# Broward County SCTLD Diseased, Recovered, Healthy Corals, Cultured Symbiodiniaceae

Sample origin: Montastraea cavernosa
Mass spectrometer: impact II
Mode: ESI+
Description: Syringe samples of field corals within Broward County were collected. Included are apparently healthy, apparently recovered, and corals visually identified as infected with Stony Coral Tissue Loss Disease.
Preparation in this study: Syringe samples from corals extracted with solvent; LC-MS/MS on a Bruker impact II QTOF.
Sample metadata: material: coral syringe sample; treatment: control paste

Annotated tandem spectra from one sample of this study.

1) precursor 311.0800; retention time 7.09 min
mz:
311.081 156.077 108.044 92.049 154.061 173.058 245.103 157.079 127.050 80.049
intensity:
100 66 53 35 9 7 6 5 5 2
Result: Peaks explained: 156.077 C6H10N3O2+, 108.044 C6H6NO+, 92.049 C6H6N+. [M+H]+ of Sulfadimethoxine (C12H14N4O4S); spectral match. COc1cc(NS(=O)(=O)c2ccc(N)cc2)nc(OC)n1. (Benzene and substituted derivatives)

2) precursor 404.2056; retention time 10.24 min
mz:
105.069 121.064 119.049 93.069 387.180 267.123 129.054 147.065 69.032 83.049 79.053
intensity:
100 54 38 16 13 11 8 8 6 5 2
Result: Peaks explained: 121.064 C8H9O+, 105.069 C8H9+. Composition C22H30NO6+; not identified further. (p = 1.00)

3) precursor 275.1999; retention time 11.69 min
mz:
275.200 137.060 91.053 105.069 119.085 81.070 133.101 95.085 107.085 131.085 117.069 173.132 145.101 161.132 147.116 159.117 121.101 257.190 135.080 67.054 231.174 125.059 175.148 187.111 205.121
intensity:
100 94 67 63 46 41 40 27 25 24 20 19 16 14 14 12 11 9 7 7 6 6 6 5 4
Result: Fragments: 137.060 C8H9O2+, 133.101 C10H13+, 119.085 C9H11+, 105.069 C8H9+, 91.053 C7H7+, 81.070 C6H9+. Composition C18H27O2+; not identified further. (p = 1.00)
